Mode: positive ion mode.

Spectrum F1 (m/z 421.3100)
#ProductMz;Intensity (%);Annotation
67.055;12;C5H7+
81.071;13;C6H9+
91.055;10;C7H7+
93.070;21;C7H9+
95.086;48;C7H11+
105.070;19;C8H9+
107.086;16;C8H11+
109.101;12;C8H13+
119.086;19;C9H11+
121.101;12;C9H13+
131.086;15;C10H11+
133.101;21;C10H13+
143.086;9;C11H11+
145.101;40;C11H13+
147.117;18;C11H15+
157.101;17;C12H13+
159.117;44;C12H15+
169.101;13;C13H13+
173.132;9;C13H17+
183.117;16;C14H15+
187.148;20;C14H19+
189.164;10;C14H21+
197.133;12;C15H17+
201.164;20;C15H21+
209.132;10;C16H17+
211.148;11;C16H19+
215.144;9;C15H19O+
215.180;12;C16H23+
223.148;15;C17H19+
237.164;10;C18H21+
238.171;9;C18H22+•
239.179;28;C18H23+
279.211;41;C21H27+
281.226;15;C21H29+
322.266;11;C24H34+•
421.311;100;C29H41O2+ (precursor)
Result: Tentative composition C29H41O2+. Confidence 0.83. Collision energy 27.5.

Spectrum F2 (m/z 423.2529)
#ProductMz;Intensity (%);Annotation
55.055;9;C4H7+
67.055;14;C5H7+
79.055;7;C6H7+
81.071;13;C6H9+
83.050;11;C5H7O+
91.055;11;C7H7+
93.070;21;C7H9+
95.086;23;C7H11+
105.070;13;C8H9+
107.086;10;C8H11+
109.101;8;C8H13+
117.070;8;C9H9+
119.086;11;C9H11+
121.101;7;C9H13+
131.086;11;C10H11+
133.102;8;C10H13+
143.086;16;C11H11+
145.101;10;C11H13+
155.085;15;C12H11+
157.101;17;C12H13+
159.117;8;C12H15+
167.086;9;C13H11+
169.101;31;C13H13+
171.117;7;C13H15+
181.101;16;C14H13+
183.117;15;C14H15+
193.102;7;C15H13+
195.117;14;C15H15+
209.132;11;C16H17+
221.132;9;C17H17+
223.148;17;C17H19+
227.107;18;C15H15O2+
265.159;7;C19H21O+
283.169;23;C19H23O2+
405.238;8;
423.252;100;C27H35O4+ (precursor)
Result: Ion formula C27H35O4+; adduct and structure open. Confidence 0.98. Collision energy 27.5.

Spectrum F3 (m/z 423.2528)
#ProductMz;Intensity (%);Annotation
67.055;11;C5H7+
79.055;8;C6H7+
81.071;10;C6H9+
83.050;6;C5H7O+
91.055;10;C7H7+
93.070;18;C7H9+
95.086;18;C7H11+
105.070;10;C8H9+
107.086;9;C8H11+
117.070;6;C9H9+
119.086;9;C9H11+
131.086;8;C10H11+
141.070;6;C11H9+
143.086;16;C11H11+
145.101;8;C11H13+
155.086;15;C12H11+
157.101;17;C12H13+
167.086;8;C13H11+
168.093;7;C13H12+•
169.101;30;C13H13+
171.116;7;C13H15+
181.101;16;C14H13+
183.117;17;C14H15+
193.101;7;C15H13+
195.117;14;C15H15+
209.132;9;C16H17+
221.132;10;C17H17+
223.148;18;C17H19+
227.107;13;C15H15O2+
229.122;6;C15H17O2+
247.148;11;C19H19+
265.159;10;C19H21O+
283.169;27;C19H23O2+
377.247;6;
405.241;11;
423.253;100;C27H35O4+ (precursor)
Result: Ion formula C27H35O4+; adduct and structure open. Confidence 0.98. Collision energy 27.5.

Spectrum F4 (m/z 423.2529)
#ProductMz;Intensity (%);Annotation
67.055;12;C5H7+
79.055;7;C6H7+
81.071;11;C6H9+
83.050;9;C5H7O+
91.055;11;C7H7+
93.070;14;C7H9+
95.086;23;C7H11+
105.070;14;C8H9+
107.086;13;C8H11+
119.086;11;C9H11+
131.086;10;C10H11+
143.086;14;C11H11+
145.101;9;C11H13+
155.086;15;C12H11+
157.101;18;C12H13+
167.086;9;C13H11+
169.101;28;C13H13+
181.101;16;C14H13+
183.117;19;C14H15+
193.102;7;C15H13+
195.117;21;C15H15+
207.117;8;C16H15+
209.133;17;C16H17+
221.133;10;C17H17+
223.148;26;C17H19+
227.107;20;C15H15O2+
229.122;11;C15H17O2+
247.149;8;C19H19+
255.138;8;C17H19O2+
265.159;9;C19H21O+
269.153;8;
283.169;30;C19H23O2+
284.177;7;C19H24O2+•
387.232;7;C27H31O2+ (2 H2O lost)
405.243;17;C27H33O3+ (H2O lost)
423.253;100;C27H35O4+ (precursor)
Result: Ion formula C27H35O4+; adduct and structure open. Confidence 0.98. Collision energy 27.5.

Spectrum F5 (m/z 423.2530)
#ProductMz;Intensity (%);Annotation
67.055;14;C5H7+
79.055;7;C6H7+
81.071;17;C6H9+
91.055;12;C7H7+
93.070;13;C7H9+
95.086;10;C7H11+
97.029;9;C5H5O2+
105.070;12;C8H9+
107.086;10;C8H11+
109.101;9;C8H13+
119.086;11;C9H11+
131.086;10;C10H11+
133.101;9;C10H13+
137.060;9;C8H9O2+
143.086;11;C11H11+
145.101;8;C11H13+
155.085;8;C12H11+
157.101;9;C12H13+
159.080;8;C11H11O+
161.096;14;C11H13O+
169.101;8;C13H13+
171.080;9;C12H11O+
171.117;8;C13H15+
183.117;9;C14H15+
185.133;10;C14H17+
199.112;9;C14H15O+
201.127;13;C14H17O+
211.112;11;C15H15O+
213.127;23;C15H17O+
225.127;12;C16H17O+
253.159;20;C18H21O+
267.174;19;C19H23O+
268.182;8;C19H24O+•
325.217;8;C22H29O2+ (C5H6O2 lost)
405.243;36;C27H33O3+ (H2O lost)
423.253;100;C27H35O4+ (precursor)
Result: Ion formula C27H35O4+; adduct and structure open. Confidence 0.92. Collision energy 27.5.

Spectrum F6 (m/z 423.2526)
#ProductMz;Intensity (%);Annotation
67.055;8;C5H7+
79.055;5;C6H7+
81.071;8;C6H9+
83.050;5;C5H7O+
91.055;7;C7H7+
93.070;12;C7H9+
95.086;16;C7H11+
105.070;8;C8H9+
107.086;7;C8H11+
117.070;5;C9H9+
119.086;5;C9H11+
123.081;5;C8H11O+
131.086;7;C10H11+
141.070;5;C11H9+
143.086;12;C11H11+
145.101;5;C11H13+
155.085;15;C12H11+
157.101;12;C12H13+
167.086;8;C13H11+
168.093;7;C13H12+•
169.101;25;C13H13+
181.101;13;C14H13+
183.117;14;C14H15+
193.101;5;C15H13+
195.117;10;C15H15+
207.117;5;C16H15+
209.132;7;C16H17+
221.132;8;C17H17+
223.148;13;C17H19+
227.106;20;C15H15O2+
229.122;6;C15H17O2+
247.148;6;C19H19+
265.159;6;C19H21O+
283.169;18;C19H23O2+
405.242;7;C27H33O3+ (H2O lost)
423.253;100;C27H35O4+ (precursor)
Result: Ion formula C27H35O4+; adduct and structure open. Confidence 0.98. Collision energy 27.5.

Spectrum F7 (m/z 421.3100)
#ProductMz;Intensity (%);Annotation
67.055;14;C5H7+
69.071;9;C5H9+
81.071;17;C6H9+
91.055;9;C7H7+
93.070;19;C7H9+
95.086;33;C7H11+
105.070;24;C8H9+
107.086;19;C8H11+
109.101;12;C8H13+
119.086;24;C9H11+
121.101;13;C9H13+
131.085;14;C10H11+
133.101;15;C10H13+
143.085;18;C11H11+
145.101;20;C11H13+
147.117;17;C11H15+
155.085;15;C12H11+
157.101;23;C12H13+
159.117;21;C12H15+
169.101;22;C13H13+
171.117;19;C13H15+
173.133;11;C13H17+
183.117;27;C14H15+
185.132;14;C14H17+
187.148;9;C14H19+
195.117;9;C15H15+
197.132;23;C15H17+
199.148;14;C15H19+
211.148;18;C16H19+
225.164;23;C17H21+
227.179;22;C17H23+
239.180;13;C18H23+
241.196;9;C18H25+
253.195;11;C19H25+
281.226;41;C21H29+
421.309;100;C29H41O2+ (precursor)
Result: Tentative composition C29H41O2+. Confidence 0.79. Collision energy 27.5.

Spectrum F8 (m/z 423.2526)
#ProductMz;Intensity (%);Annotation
55.055;9;C4H7+
67.055;20;C5H7+
79.055;11;C6H7+
81.071;17;C6H9+
83.050;11;C5H7O+
91.055;15;C7H7+
93.070;23;C7H9+
95.086;25;C7H11+
105.070;16;C8H9+
107.086;16;C8H11+
109.101;13;C8H13+
117.070;8;C9H9+
119.086;15;C9H11+
131.086;13;C10H11+
133.101;10;C10H13+
135.081;8;C9H11O+
143.086;17;C11H11+
145.101;11;C11H13+
155.086;15;C12H11+
157.101;18;C12H13+
159.117;9;C12H15+
167.085;9;C13H11+
169.101;27;C13H13+
171.117;11;C13H15+
181.101;17;C14H13+
183.117;21;C14H15+
195.117;15;C15H15+
207.117;8;C16H15+
209.133;11;C16H17+
221.133;9;C17H17+
223.148;16;C17H19+
227.107;17;C15H15O2+
265.158;11;C19H21O+
283.169;25;C19H23O2+
405.241;19;
423.252;100;C27H35O4+ (precursor)
Result: Ion formula C27H35O4+; adduct and structure open. Confidence 0.98. Collision energy 27.5.

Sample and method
Study organism: Schisandra chinensis
Acquired on: Q Exactive
Data set: Reference metabolome of Schisandra chinensis, several tissues, redundant spectra removed
